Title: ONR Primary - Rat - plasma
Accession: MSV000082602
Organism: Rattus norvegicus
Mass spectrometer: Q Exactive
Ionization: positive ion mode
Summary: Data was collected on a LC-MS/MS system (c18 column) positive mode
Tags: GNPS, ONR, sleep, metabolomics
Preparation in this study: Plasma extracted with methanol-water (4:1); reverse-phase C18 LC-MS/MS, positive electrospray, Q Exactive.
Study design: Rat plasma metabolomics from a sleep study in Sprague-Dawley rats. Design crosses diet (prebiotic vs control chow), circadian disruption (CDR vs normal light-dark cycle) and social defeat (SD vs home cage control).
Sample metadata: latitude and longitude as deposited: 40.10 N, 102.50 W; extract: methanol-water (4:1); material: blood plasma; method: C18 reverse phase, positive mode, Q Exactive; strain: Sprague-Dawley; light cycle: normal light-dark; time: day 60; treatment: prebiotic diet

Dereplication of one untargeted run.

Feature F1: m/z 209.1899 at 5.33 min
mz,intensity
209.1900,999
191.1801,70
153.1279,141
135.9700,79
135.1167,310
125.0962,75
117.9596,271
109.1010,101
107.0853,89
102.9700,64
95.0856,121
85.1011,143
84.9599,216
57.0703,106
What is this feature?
Composition C14H25O+; not identified further. (p = 1.00).
Peak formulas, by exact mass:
57.0703 C4H9+
85.1011 C6H13+
95.0856 C7H11+
107.0853 C8H11+
109.1010 C8H13+
125.0962 C8H13O+
135.1167 C10H15+
153.1279 C10H17O+
191.1801 C14H23+
209.1900 C14H25O+ (precursor)
Candidates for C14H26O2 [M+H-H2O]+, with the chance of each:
2,4,7,9-Tetramethyl-5-decyne-4,7-diol, CC(C)CC(C)(O)C#CC(C)(O)CC(C)C, p=0.30
something else, p=0.70

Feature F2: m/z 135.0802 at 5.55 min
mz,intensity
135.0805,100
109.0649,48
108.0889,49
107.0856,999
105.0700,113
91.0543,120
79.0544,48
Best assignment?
Composition C9H11O+; not identified further. Likely class: Benzene and substituted derivatives. (p = 1.00).
Peak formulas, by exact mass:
79.0544 C6H7+
91.0543 C7H7+
105.0700 C8H9+
107.0856 C8H11+
109.0649 C7H9O+
135.0805 C9H11O+ (precursor)

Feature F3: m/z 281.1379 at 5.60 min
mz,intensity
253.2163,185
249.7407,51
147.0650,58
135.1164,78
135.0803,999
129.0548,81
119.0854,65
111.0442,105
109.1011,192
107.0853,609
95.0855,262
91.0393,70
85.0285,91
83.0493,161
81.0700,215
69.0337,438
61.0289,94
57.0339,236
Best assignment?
Composition C15H21O5+; not identified further. (p = 1.00).
Peak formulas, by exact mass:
57.0339 C3H5O+
61.0289 C2H5O2+
69.0337 C4H5O+
81.0700 C6H9+
83.0493 C5H7O+
85.0285 C4H5O2+
91.0393 C3H7O3+
95.0855 C7H11+
107.0853 C8H11+
109.1011 C8H13+
111.0442 C6H7O2+
119.0854 C9H11+
129.0548 C6H9O3+
135.0803 C9H11O+
135.1164 C10H15+
147.0650 C6H11O4+
Candidates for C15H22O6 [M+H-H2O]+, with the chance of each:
Cc1ccc(C2OC(CO)C(O)C(C(O)CO)O2)cc1C, p=0.27
Cc1ccc(C2OCC(O)C(C(O)C(O)CO)O2)cc1C, p=0.09
Cc1ccc(C2OCC(O)C(C(O)C(O)CO)O2)c(C)c1, p=0.07
something else, p=0.57

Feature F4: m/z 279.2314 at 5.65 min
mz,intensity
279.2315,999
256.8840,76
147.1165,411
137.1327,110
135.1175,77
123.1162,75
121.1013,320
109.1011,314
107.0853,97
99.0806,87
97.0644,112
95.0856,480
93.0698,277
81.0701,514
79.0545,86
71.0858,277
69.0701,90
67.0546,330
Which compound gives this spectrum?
Composition C18H31O2+; not identified further. Likely class: Fatty Acyls. (p = 1.00).
Peak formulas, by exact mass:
67.0546 C5H7+
69.0701 C5H9+
71.0858 C5H11+
79.0545 C6H7+
81.0701 C6H9+
93.0698 C7H9+
95.0856 C7H11+
97.0644 C6H9O+
99.0806 C6H11O+
107.0853 C8H11+
109.1011 C8H13+
121.1013 C9H13+
123.1162 C9H15+
135.1175 C10H15+
137.1327 C10H17+
147.1165 C11H15+
279.2315 C18H31O2+ (precursor)

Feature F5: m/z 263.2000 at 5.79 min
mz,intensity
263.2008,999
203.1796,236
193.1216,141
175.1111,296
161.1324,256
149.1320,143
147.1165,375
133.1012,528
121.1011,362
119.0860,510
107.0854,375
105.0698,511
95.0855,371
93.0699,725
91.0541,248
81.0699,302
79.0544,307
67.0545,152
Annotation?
Composition C17H27O2+; not identified further. (p = 1.00).
Peak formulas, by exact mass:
67.0545 C5H7+
79.0544 C6H7+
81.0699 C6H9+
91.0541 C7H7+
93.0699 C7H9+
95.0855 C7H11+
105.0698 C8H9+
107.0854 C8H11+
119.0860 C9H11+
121.1011 C9H13+
133.1012 C10H13+
147.1165 C11H15+
149.1320 C11H17+
161.1324 C12H17+
175.1111 C12H15O+
193.1216 C12H17O2+
203.1796 C15H23+
263.2008 C17H27O2+ (precursor)

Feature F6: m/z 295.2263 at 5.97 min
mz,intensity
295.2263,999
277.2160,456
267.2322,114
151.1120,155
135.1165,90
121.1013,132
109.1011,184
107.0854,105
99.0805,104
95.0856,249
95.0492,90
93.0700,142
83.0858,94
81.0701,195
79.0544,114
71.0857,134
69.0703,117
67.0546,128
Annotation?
Composition C18H31O3+; not identified further. (p = 1.00).
Peak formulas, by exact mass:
67.0546 C5H7+
69.0703 C5H9+
71.0857 C5H11+
79.0544 C6H7+
81.0701 C6H9+
83.0858 C6H11+
93.0700 C7H9+
95.0492 C6H7O+
95.0856 C7H11+
99.0805 C6H11O+
107.0854 C8H11+
109.1011 C8H13+
121.1013 C9H13+
135.1165 C10H15+
151.1120 C10H15O+
267.2322 C17H31O2+
277.2160 C18H29O2+
295.2263 C18H31O3+ (precursor)

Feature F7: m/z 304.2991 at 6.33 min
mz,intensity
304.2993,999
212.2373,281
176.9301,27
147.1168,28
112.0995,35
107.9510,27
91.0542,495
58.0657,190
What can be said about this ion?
[M]+ of C21H38N: Benzododecinium, CCCCCCCCCCCC[N+](C)(C)Cc1ccccc1, or an isomer much like it. (p = 0.96).
Peak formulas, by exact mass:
58.0657 C3H8N+
91.0542 C7H7+
147.1168 C11H15+
212.2373 C14H30N+
304.2993 C21H38N+ (precursor)
Candidates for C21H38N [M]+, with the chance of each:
Benzododecinium, CCCCCCCCCCCC[N+](C)(C)Cc1ccccc1, p=0.96
something else, p=0.04

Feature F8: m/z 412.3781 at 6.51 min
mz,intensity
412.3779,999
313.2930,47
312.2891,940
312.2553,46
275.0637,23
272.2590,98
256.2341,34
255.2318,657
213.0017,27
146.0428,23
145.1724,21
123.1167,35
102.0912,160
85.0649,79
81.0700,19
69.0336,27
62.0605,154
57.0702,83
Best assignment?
C25H50NO3+; most likely C25H49NO3 as [M+H]+. No structure assigned. (p = 0.88).
Peak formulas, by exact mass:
57.0702 C4H9+
62.0605 C2H8NO+
85.0649 C5H9O+
102.0912 C5H12NO+
255.2318 C16H31O2+
272.2590 C16H34NO2+
312.2891 C19H38NO2+
412.3779 C25H50NO3+ (precursor)
Candidates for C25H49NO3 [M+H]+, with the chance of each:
CCCCCCCCCCCCCC(=O)OCCN1C(C)(C)CC(O)CC1(C)C (in silico), p=0.18
something else, p=0.82

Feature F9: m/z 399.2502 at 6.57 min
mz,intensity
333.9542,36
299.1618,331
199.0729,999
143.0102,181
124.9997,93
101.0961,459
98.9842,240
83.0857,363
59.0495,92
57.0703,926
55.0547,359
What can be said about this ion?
Best structure, with high confidence: Tri(butoxyethyl)phosphate, CCCCOCCOP(=O)(OCCOCCCC)OCCOCCCC (C18H39O7P, [M+H]+). Likely class: Organic phosphoric acids and derivatives. (p = 0.97).
Peak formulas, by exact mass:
55.0547 C4H7+
57.0703 C4H9+
59.0495 C3H7O+
83.0857 C6H11+
98.9842 H4O4P+
101.0961 C6H13O+
124.9997 C2H6O4P+
143.0102 C2H8O5P+
199.0729 C6H16O5P+
299.1618 C12H28O6P+
Candidates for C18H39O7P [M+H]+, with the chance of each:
Tri(butoxyethyl)phosphate, CCCCOCCOP(=O)(OCCOCCCC)OCCOCCCC, p=0.97
something else, p=0.03

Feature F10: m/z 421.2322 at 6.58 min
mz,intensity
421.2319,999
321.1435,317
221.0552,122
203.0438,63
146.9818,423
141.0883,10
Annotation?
C18H39NaO7P+; most likely C18H39O7P as [M+Na]+. No structure assigned. Likely class: Organic phosphoric acids and derivatives. (p = 1.00).
Peak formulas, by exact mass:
146.9818 C2H5NaO4P+
203.0438 C6H13NaO4P+
221.0552 C6H15NaO5P+
321.1435 C12H27NaO6P+
421.2319 C18H39NaO7P+ (precursor)
Candidates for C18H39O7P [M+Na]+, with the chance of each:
Tri(butoxyethyl)phosphate, CCCCOCCOP(=O)(OCCOCCCC)OCCOCCCC, p=0.17
something else, p=0.83

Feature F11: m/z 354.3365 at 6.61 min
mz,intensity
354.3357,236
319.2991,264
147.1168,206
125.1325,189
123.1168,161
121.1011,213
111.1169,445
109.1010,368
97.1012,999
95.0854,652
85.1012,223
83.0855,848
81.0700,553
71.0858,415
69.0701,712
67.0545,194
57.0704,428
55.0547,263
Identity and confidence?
Level 3: related to FA 22:1 amide, with +O (+15.9949 Da). Formula C22H43NO2, [M+H]+. Likely change: an extra oxygen (hydroxylated or oxidized form). The scaffold is a hypothesis.
Peak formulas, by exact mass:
55.0547 C4H7+
57.0704 C4H9+
67.0545 C5H7+
69.0701 C5H9+
71.0858 C5H11+
81.0700 C6H9+
83.0855 C6H11+
85.1012 C6H13+
95.0854 C7H11+
97.1012 C7H13+
109.1010 C8H13+
111.1169 C8H15+
121.1011 C9H13+
123.1168 C9H15+
125.1325 C9H17+
319.2991 C22H39O+
354.3357 C22H44NO2+ (precursor)

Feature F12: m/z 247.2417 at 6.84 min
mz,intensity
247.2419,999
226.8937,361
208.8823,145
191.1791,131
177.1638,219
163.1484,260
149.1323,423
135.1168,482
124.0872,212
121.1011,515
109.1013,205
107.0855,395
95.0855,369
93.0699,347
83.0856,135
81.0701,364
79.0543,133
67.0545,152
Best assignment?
Composition C18H31+; not identified further. (p = 1.00).
Peak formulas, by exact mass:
67.0545 C5H7+
79.0543 C6H7+
81.0701 C6H9+
83.0856 C6H11+
93.0699 C7H9+
95.0855 C7H11+
107.0855 C8H11+
109.1013 C8H13+
121.1011 C9H13+
135.1168 C10H15+
149.1323 C11H17+
163.1484 C12H19+
177.1638 C13H21+
191.1791 C14H23+
247.2419 C18H31+ (precursor)
